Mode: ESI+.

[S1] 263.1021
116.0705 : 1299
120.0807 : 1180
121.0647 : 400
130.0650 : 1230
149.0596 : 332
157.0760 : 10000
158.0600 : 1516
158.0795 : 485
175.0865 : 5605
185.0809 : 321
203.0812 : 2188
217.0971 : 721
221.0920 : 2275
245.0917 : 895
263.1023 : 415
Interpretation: Likely formula C13H14N2O4 ([M+H]+, ion C13H15N2O4+). (p = 0.99). Eluted at 1.9 min.
Peak assignments: 263.1023 = C13H15N2O4+ precursor; 245.0917 = C13H13N2O3+ (H2O lost); 221.0920 = C11H13N2O3+ (C2H2O lost); 217.0971 = C12H13N2O2+ (CH2O2 lost); 203.0812 = C11H11N2O2+ (C2H4O2 lost); 175.0865 = C10H11N2O+ (C3H4O3 lost); 158.0600 = C10H8NO+; 157.0760 = C10H9N2+; 130.0650 = C9H8N+; 121.0647 = C8H9O+; 120.0807 = C8H10N+; 116.0705 = C5H10NO2+
Possible structures for C13H14N2O4 [M+H]+ (probability): CC(=O)N1C(C(=O)O)CC2(O)c3ccccc3NC12: 40%; 2-acetamido-3-(2-oxo-1,3-dihydroindol-3-yl)propanoic acid, CC(=O)NC(CC1C(=O)Nc2ccccc21)C(=O)O: 16%; none of these: 44%

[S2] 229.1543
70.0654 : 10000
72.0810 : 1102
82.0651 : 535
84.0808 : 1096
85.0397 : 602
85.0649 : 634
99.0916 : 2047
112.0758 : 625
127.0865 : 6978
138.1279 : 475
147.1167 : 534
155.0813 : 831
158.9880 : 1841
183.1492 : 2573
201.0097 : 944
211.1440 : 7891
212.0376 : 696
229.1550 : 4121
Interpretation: Likely formula C11H20N2O3 ([M+H]+, ion C11H21N2O3+). Class: Carboxylic acids and derivatives. (p = 0.94). Eluted at 1.9 min.
Peak assignments: 229.1550 = C11H21N2O3+ precursor; 211.1440 = C11H19N2O2+ (H2O lost); 183.1492 = C10H19N2O+ (CH2O2 lost); 155.0813 = C7H11N2O2+ (C4H10O lost); 138.1279 = C9H16N+ (C2H5NO3 lost); 127.0865 = C6H11N2O+; 112.0758 = C6H10NO+; 99.0916 = C5H11N2+; 85.0649 = C5H9O+; 85.0397 = C3H5N2O+; 84.0808 = C5H10N+; 82.0651 = C5H8N+; 72.0810 = C4H10N+; 70.0654 = C4H8N+

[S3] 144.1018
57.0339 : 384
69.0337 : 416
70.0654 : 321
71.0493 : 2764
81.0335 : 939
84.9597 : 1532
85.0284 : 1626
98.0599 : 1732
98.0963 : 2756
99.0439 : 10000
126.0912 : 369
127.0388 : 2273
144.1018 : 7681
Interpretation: The ion is C7H14NO2+. (p = 1.00). Eluted at 1.9 min.
Peak assignments: 144.1018 = C7H14NO2+ precursor; 99.0439 = C5H7O2+ (C2H7N lost); 98.0963 = C6H12N+ (CH2O2 lost); 98.0599 = C5H8NO+ (C2H6O lost); 85.0284 = C4H5O2+ (C3H9N lost); 81.0335 = C5H5O+ (C2H9NO lost); 71.0493 = C4H7O+ (C3H7NO lost); 69.0337 = C4H5O+ (C3H9NO lost)

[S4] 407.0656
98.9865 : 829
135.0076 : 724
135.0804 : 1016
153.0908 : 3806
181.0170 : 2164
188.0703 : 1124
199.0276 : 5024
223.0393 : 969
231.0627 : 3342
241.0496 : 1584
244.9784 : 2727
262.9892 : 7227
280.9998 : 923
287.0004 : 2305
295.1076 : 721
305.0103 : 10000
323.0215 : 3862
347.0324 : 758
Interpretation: Unassigned. Eluted at 1.9 min.

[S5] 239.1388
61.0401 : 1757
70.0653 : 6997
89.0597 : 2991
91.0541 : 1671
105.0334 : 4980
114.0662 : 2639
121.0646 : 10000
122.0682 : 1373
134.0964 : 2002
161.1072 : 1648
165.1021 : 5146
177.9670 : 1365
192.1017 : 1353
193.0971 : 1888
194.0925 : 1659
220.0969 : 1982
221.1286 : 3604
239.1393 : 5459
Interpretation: The ion is C12H19N2O3+. (p = 0.99). Eluted at 1.9 min.
Peak assignments: 239.1393 = C12H19N2O3+ precursor; 221.1286 = C12H17N2O2+ (H2O lost); 193.0971 = C10H13N2O2+ (C2H6O lost); 192.1017 = C11H14NO2+ (CH5NO lost); 165.1021 = C9H13N2O+ (C3H6O2 lost); 161.1072 = C10H13N2+ (C2H6O3 lost); 134.0964 = C9H12N+; 121.0646 = C8H9O+; 105.0334 = C7H5O+; 91.0541 = C7H7+; 70.0653 = C4H8N+

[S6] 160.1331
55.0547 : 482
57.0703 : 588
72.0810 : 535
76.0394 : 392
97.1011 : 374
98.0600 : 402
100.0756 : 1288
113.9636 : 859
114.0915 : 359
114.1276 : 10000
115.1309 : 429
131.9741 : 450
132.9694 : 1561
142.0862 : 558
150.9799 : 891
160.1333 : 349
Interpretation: The ion is C8H18NO2+. Class: Carboxylic acids and derivatives. (p = 1.00). Eluted at 1.9 min.
Peak assignments: 160.1333 = C8H18NO2+ precursor; 114.1276 = C7H16N+ (CH2O2 lost); 100.0756 = C5H10NO+ (C3H8O lost); 98.0600 = C5H8NO+ (C3H10O lost); 72.0810 = C4H10N+ (C4H8O2 lost); 57.0703 = C4H9+; 55.0547 = C4H7+

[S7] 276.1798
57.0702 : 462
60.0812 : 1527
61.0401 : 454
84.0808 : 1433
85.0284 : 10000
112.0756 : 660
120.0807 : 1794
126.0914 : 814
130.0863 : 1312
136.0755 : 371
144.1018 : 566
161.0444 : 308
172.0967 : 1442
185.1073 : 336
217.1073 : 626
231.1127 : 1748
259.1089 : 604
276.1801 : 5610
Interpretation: acylcarnitine; CAR 6:0;O; C13H25NO5; [M+H]+. Eluted at 1.9 min.
Peak assignments: 276.1801 = C13H26NO5+ precursor; 217.1073 = C10H17O5+ (C3H9N lost); 172.0967 = C8H14NO3+; 144.1018 = C7H14NO2+; 130.0863 = C6H12NO2+; 126.0914 = C7H12NO+; 120.0807 = C8H10N+; 112.0756 = C6H10NO+; 85.0284 = C4H5O2+; 84.0808 = C5H10N+; 60.0812 = C3H10N+; 57.0702 = C4H9+

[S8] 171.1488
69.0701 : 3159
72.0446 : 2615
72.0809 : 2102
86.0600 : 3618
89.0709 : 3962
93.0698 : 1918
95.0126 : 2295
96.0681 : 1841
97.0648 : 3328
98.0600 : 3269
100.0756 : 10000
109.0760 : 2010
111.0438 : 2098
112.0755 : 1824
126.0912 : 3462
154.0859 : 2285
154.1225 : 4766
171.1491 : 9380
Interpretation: Likely formula C9H18N2O ([M+H]+, ion C9H19N2O+). (p = 0.84). Eluted at 1.9 min.
Peak assignments: 171.1491 = C9H19N2O+ precursor; 154.1225 = C9H16NO+ (NH3 lost); 126.0912 = C7H12NO+ (C2H7N lost); 112.0755 = C6H10NO+ (C3H9N lost); 109.0760 = C6H9N2+ (C3H10O lost); 100.0756 = C5H10NO+ (C4H9N lost); 98.0600 = C5H8NO+ (C4H11N lost); 97.0648 = C6H9O+ (C3H10N2 lost); 93.0698 = C7H9+ (C2H10N2O lost); 89.0709 = C3H9N2O+ (C6H10 lost); 86.0600 = C4H8NO+ (C5H11N lost); 72.0809 = C4H10N+ (C5H9NO lost); 72.0446 = C3H6NO+ (C6H13N lost); 69.0701 = C5H9+
Possible structures for C9H18N2O [M+H]+ (probability): N-(4-aminobutyl)-3-methylbut-2-enamide, CC(C)=CC(=O)NCCCCN: 33%; C=CCCC(=O)NCCCCN (in silico): 6%; none of these: 61%

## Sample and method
Organism or sample type: Homo sapiens
Mass spectrometer: Q Exactive
Clinical group: type 1 diabetes, overweight
Material: urine
Method: C18 RP-UHPLC, positive mode, Q Exactive
Study: IIN - Seed Urine Data
Keywords: Urine, Diabetes, Human
